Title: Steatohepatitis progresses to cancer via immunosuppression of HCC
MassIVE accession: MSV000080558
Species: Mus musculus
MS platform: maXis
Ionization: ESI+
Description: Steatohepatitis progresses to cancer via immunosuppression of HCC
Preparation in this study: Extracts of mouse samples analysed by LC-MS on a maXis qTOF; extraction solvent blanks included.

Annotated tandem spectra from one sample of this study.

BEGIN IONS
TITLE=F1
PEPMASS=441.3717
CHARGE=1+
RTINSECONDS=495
95.0854 141 C7H11+
121.1010 172 C9H13+
123.1170 175 C9H15+
133.0999 129 C10H13+
135.1153 311 C10H15+
139.1092 91
147.1183 204
175.1481 155 C13H19+
191.1766 129 C14H23+
203.1798 179 C15H23+
207.1720 92 C14H23O+
217.1942 210 C16H25+
219.1749 197 C15H23O+
229.1917 195 C17H25+
233.1935 101
243.2061 88
247.2041 277 C17H27O+ (loss of C13H22O)
269.2344 116
411.3536 94
423.3618 489 C30H47O+ (loss of H2O)
439.3596 158
441.3709 999 precursor
END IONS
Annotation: Ion formula C30H49O2+; adduct and structure open. Estimated probability 1.00.

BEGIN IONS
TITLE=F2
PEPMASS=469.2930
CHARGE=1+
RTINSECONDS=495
95.0859 35
97.1015 30
98.9844 215 H4O4P+
155.0102 999 C3H8O5P+
173.0195 167 C3H10O6P+
229.0462 439
230.0482 36
395.2527 81 C19H40O6P+ (loss of C3H6O2)
469.2922 386 precursor
END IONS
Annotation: Lipid LPG O-16:1 (C22H45O8P, [M+H]+); chains and positions are not fixed. Estimated probability 0.92.

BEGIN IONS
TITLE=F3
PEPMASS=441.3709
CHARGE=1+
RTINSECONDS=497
95.0862 179 C7H11+
121.1018 145 C9H13+
133.1005 201 C10H13+
135.1148 271 C10H15+
147.1141 162
149.1307 167 C11H17+
187.1432 143
191.1774 100 C14H23+
193.1553 136
195.1741 243 C13H23O+
201.1600 179
203.1791 313 C15H23+
204.1822 101
219.1684 98
221.1864 98
229.1940 104 C17H25+
233.1870 111 C16H25O+
247.2046 224 C17H27O+ (loss of C13H22O)
423.3605 243 C30H47O+ (loss of H2O)
424.3746 137
439.3571 173
441.3722 999 precursor
END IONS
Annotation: Ion formula C30H49O2+; adduct and structure open. Likely class: Prenol lipids. Estimated probability 1.00.

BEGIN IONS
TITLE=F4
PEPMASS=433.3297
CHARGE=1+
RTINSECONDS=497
97.1019 132 C7H13+
135.1167 85 C10H15+
136.9322 83
145.1003 97 C11H13+
147.1141 119
151.1253 97
167.1122 85
173.1333 144
179.0394 183
255.2105 726 C19H27+ (loss of C8H18O4)
256.2031 197
273.2221 797 C19H29O+ (loss of C8H16O3)
275.2312 124
333.3380 107
353.2950 117
369.2576 90
414.3633 93
415.3179 166 C27H43O3+ (loss of H2O)
431.2575 124
431.3016 149
431.3668 236
433.3275 999 precursor
END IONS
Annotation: Ion formula C27H45O4+; adduct and structure open. Estimated probability 0.92.
Ranked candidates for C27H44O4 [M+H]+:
- 19% CC1COC(C2(O)OC3CC4C5CCC6CC(O)CCC6(C)C5CCC4(C)C3C2C)C1
- 9% CC1COC2(OC3CC4C5CCC6CC(O)CCC6(C)C5CCC4(C)C3C2C)C(O)C1
- 8% CC1COC2(OC3CC4C5CCC6CC(O)CCC6(C)C5CCC4(C)C3C2C)C1CO
- 5% Barbourgenin, CC1C2C(CC3C4CCC5CC(O)CCC5(C)C4CCC32C)OC12CCC(CO)CO2
- 59% none of these

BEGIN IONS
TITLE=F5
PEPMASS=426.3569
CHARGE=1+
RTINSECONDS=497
85.0290 163 C4H5O2+
97.0992 24 C7H13+
135.1152 17 C10H15+
149.1319 9 C11H17+
164.1494 9
175.1403 9
177.1566 11
265.2469 10
283.1934 10
297.1040 8
297.2116 12
362.3412 10 C24H44NO+ (loss of CH2O2 + H2O)
367.2788 12 C22H39O4+ (loss of C3H9N)
389.3467 9
404.7072 14
408.3168 9
420.2366 10
423.7856 11
424.0643 9
424.2834 12
424.3637 38
426.3554 999 precursor
END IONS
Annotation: Ion formula C25H48NO4+; adduct and structure open. Likely class: Fatty Acyls. Estimated probability 0.92.

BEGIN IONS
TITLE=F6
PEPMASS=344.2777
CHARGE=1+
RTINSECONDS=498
76.0402 762 C2H6NO2+
107.0863 111 C8H11+
121.1021 335
122.1037 126
177.1676 126
195.1921 79
203.1016 95
234.9084 76
245.2297 98
264.2659 405 C18H34N+ (loss of CH4O4)
265.2736 126
282.2755 76 C18H36NO+ (loss of CH2O3)
292.1888 123
303.1024 101
306.2823 168
324.2960 168
325.2891 142
326.2656 658 C19H36NO3+ (loss of H2O)
327.2737 389
332.2531 98
337.6750 107
344.2778 999 precursor
END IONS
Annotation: Ion formula C19H38NO4+; adduct and structure open. Estimated probability 0.98.

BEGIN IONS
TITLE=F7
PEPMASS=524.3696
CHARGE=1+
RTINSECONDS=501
86.0964 38
88.0398 78 C3H6NO2+
106.0495 111 C3H8NO3+
124.9975 87
155.0101 61 C3H8O5P+
184.0716 999 C5H15NO4P+
260.0480 30
341.3039 478 C21H41O3+ (loss of C5H14NO4P)
342.3060 179
354.2981 58 C21H40NO3+ (loss of C5H15O4P)
421.2675 77 C21H42O6P+ (loss of C5H13NO)
422.2717 40
508.3010 87
522.3568 47
524.3699 496 precursor
END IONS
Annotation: Ion formula C26H55NO7P+; adduct and structure open. Likely class: Glycerophospholipids. Estimated probability 1.00.

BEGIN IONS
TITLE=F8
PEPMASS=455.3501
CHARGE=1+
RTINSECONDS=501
95.0854 241 C7H11+
119.0854 112 C9H11+
121.1015 192 C9H13+
133.0992 119 C10H13+
135.1171 132 C10H15+
147.1188 107
149.1319 142 C11H17+
161.1301 103 C12H17+
163.1485 269 C12H19+
187.1481 100 C14H19+
189.1622 117 C14H21+
193.1549 141
203.1806 160
261.1859 157
280.2978 123
397.3083 95 C27H41O2+ (loss of C3H6O)
425.3455 109
437.3384 348 C30H45O2+ (loss of H2O)
438.3367 143
452.3116 176
453.3079 236
455.3496 999 precursor
END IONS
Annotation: Ion formula C30H47O3+; adduct and structure open. Estimated probability 1.00.
